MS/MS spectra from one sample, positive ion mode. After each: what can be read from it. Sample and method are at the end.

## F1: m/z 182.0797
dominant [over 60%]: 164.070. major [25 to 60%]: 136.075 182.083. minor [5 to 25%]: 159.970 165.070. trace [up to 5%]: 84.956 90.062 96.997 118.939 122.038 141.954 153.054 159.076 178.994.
Likely formula C9H11NO3 ([M+H]+, ion C9H12NO3+). Estimated probability 0.97. tR 3.1 min.
Peak formulas, by exact mass: 136.075: C8H10NO+ (CH2O2 lost) | 164.070: C9H10NO2+ (H2O lost)

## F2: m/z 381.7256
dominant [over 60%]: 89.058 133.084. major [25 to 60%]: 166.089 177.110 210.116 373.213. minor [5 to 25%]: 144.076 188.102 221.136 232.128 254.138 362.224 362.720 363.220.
Unassigned. tR 3.3 min.

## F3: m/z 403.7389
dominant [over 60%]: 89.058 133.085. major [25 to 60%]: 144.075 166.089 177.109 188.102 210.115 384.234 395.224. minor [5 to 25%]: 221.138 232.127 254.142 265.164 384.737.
No annotation. tR 3.3 min.

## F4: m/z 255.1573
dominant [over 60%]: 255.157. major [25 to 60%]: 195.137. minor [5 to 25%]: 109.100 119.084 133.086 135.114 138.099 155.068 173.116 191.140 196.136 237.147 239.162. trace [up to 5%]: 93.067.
Ion formula probably C14H23O4+. Estimated probability 0.68. tR 3.3 min.
Possible structures for C14H22O4 [M+H]+ (probability): CC1CCC2C(C)(O)OC3OC4(C)CCC1C32O4 (0.10) | something else (0.90)
Peak formulas, by exact mass: 109.100: C8H13+ (C6H10O4 lost) | 119.084: C9H11+ (C5H12O4 lost) | 135.114: C10H15+ (C4H8O4 lost) | 155.068: C8H11O3+ (C6H12O lost) | 173.116: C9H17O3+ (C5H6O lost) | 191.140: C13H19O+ (CH2O2 + H2O lost) | 195.137: C12H19O2+ (C2H4O2 lost) | 237.147: C14H21O3+ (H2O lost) | 255.157: C14H23O4+ (precursor)

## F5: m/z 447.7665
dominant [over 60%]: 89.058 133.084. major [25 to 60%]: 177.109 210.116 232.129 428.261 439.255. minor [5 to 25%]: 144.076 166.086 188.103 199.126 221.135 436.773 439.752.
No annotation. tR 3.4 min.

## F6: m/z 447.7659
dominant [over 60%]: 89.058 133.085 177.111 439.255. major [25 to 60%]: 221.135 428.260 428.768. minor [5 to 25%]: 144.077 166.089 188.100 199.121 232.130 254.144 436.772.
Not annotated. tR 3.4 min.

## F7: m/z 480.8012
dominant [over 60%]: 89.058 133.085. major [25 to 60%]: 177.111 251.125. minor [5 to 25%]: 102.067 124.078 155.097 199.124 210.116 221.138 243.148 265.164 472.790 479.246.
No confident match or formula. tR 3.5 min.

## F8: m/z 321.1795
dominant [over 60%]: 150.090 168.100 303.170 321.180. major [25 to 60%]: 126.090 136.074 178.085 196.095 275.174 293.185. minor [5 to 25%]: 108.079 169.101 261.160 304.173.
Likely formula C17H24N2O4 ([M+H]+, ion C17H25N2O4+). Estimated probability 0.91. tR 3.6 min.
Peak formulas, by exact mass: 108.079: C7H10N+ | 126.090: C7H12NO+ (C10H13NO3 lost) | 136.074: C8H10NO+ (C9H15NO3 lost) | 150.090: C9H12NO+ (C8H13NO3 lost) | 168.100: C9H14NO2+ (C8H11NO2 lost) | 178.085: C10H12NO2+ (C7H13NO2 lost) | 196.095: C10H14NO3+ (C7H11NO lost) | 261.160: C15H21N2O2+ (C2H4O2 lost) | 275.174: C16H23N2O2+ (CH2O2 lost) | 293.185: C16H25N2O3+ (CO lost) | 303.170: C17H23N2O3+ (H2O lost) | 321.180: C17H25N2O4+ (precursor)

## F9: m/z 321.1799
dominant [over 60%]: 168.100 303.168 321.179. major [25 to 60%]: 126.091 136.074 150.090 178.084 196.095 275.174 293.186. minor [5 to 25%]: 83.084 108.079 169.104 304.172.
Likely formula C17H24N2O4 ([M+H]+, ion C17H25N2O4+). Estimated probability 0.91. tR 3.6 min.
Peak formulas, by exact mass: 83.084: C6H11+ | 108.079: C7H10N+ | 126.091: C7H12NO+ (C10H13NO3 lost) | 136.074: C8H10NO+ (C9H15NO3 lost) | 150.090: C9H12NO+ (C8H13NO3 lost) | 168.100: C9H14NO2+ (C8H11NO2 lost) | 178.084: C10H12NO2+ (C7H13NO2 lost) | 196.095: C10H14NO3+ (C7H11NO lost) | 275.174: C16H23N2O2+ (CH2O2 lost) | 293.186: C16H25N2O3+ (CO lost) | 303.168: C17H23N2O3+ (H2O lost) | 321.179: C17H25N2O4+ (precursor)

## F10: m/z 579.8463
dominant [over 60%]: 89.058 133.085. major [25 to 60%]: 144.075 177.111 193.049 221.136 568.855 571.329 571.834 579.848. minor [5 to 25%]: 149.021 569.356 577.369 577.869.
Not annotated. tR 3.6 min.

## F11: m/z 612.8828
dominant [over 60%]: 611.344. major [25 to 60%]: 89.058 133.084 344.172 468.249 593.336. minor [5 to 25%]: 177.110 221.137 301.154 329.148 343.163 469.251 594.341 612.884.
Not annotated. tR 3.7 min.

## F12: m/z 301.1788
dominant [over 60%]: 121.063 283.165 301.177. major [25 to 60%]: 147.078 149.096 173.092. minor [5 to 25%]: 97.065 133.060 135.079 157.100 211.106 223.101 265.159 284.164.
Composition C19H25O3+; not identified further. Estimated probability 1.00. tR 3.7 min.
Peak formulas, by exact mass: 97.065: C6H9O+ | 121.063: C8H9O+ (C11H16O2 lost) | 135.079: C9H11O+ (C10H14O2 lost) | 147.078: C10H11O+ (C9H14O2 lost) | 149.096: C10H13O+ (C9H12O2 lost) | 157.100: C12H13+ (C7H12O3 lost) | 265.159: C19H21O+ (2 H2O lost) | 283.165: C19H23O2+ (H2O lost) | 301.177: C19H25O3+ (precursor)

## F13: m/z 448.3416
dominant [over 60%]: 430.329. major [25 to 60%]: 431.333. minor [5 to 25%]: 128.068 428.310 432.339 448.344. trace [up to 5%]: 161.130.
Composition C27H46NO4+; not identified further. Estimated probability 1.00. tR 3.8 min.
Peak formulas, by exact mass: 128.068: C6H10NO2+ | 430.329: C27H44NO3+ (H2O lost)

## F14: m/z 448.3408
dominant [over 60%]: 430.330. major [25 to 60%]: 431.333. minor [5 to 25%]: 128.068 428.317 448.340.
Composition C27H46NO4+; not identified further. Estimated probability 1.00. tR 3.8 min.
Peak formulas, by exact mass: 128.068: C6H10NO2+ | 430.330: C27H44NO3+ (H2O lost) | 448.340: C27H46NO4+ (precursor)

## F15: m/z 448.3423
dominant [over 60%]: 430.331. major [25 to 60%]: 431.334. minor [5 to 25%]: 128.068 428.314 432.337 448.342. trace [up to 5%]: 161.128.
Composition C27H46NO4+; not identified further. Estimated probability 1.00. tR 3.9 min.
Peak formulas, by exact mass: 128.068: C6H10NO2+ | 430.331: C27H44NO3+ (H2O lost) | 448.342: C27H46NO4+ (precursor)

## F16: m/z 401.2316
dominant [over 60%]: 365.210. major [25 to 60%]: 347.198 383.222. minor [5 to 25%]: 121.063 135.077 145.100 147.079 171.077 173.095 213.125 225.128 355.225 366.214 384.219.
Likely formula C24H32O5 ([M+H]+, ion C24H33O5+). Estimated probability 0.94. tR 3.9 min.
Peak formulas, by exact mass: 121.063: C8H9O+ | 145.100: C11H13+ | 147.079: C10H11O+ | 173.095: C12H13O+ | 213.125: C15H17O+ (C9H16O4 lost) | 225.128: C16H17O+ (C8H16O4 lost) | 347.198: C24H27O2+ (3 H2O lost) | 355.225: C23H31O3+ (CH2O2 lost) | 365.210: C24H29O3+ (2 H2O lost) | 383.222: C24H31O4+ (H2O lost)

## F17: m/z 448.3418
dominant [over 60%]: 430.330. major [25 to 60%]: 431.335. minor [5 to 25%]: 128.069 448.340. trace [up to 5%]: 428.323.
Composition C27H46NO4+; not identified further. Estimated probability 1.00. tR 3.9 min.
Peak formulas, by exact mass: 128.069: C6H10NO2+ | 430.330: C27H44NO3+ (H2O lost) | 448.340: C27H46NO4+ (precursor)

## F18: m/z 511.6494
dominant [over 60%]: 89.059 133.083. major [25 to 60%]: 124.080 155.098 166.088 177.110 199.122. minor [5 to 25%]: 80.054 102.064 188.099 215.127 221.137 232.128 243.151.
Unknown. tR 3.9 min.

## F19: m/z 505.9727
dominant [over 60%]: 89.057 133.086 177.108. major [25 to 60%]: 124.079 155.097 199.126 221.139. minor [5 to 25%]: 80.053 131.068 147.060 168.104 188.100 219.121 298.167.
No confident match or formula. tR 3.9 min.

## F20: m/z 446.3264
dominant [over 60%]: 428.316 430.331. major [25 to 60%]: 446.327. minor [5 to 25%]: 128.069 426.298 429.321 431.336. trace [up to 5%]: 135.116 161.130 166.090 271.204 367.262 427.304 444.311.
Composition C27H44NO4+; not identified further. Estimated probability 0.99. tR 3.9 min.
Peak formulas, by exact mass: 128.069: C6H10NO2+ | 161.130: C12H17+ | 271.204: C19H27O+ (C8H17NO3 lost) | 428.316: C27H42NO3+ (H2O lost) | 446.327: C27H44NO4+ (precursor)

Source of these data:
Organism: Homo sapiens
Acquired on: maXis impact HD
Preparation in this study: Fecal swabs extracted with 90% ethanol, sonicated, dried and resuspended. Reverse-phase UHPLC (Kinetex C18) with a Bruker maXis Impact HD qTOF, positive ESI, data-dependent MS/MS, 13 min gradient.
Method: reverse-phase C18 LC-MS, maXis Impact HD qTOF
Extract: 90% ethanol-water
Material: stool (fecal swab)
Title: American Gut Phase 1 - Metabolomics
Accession: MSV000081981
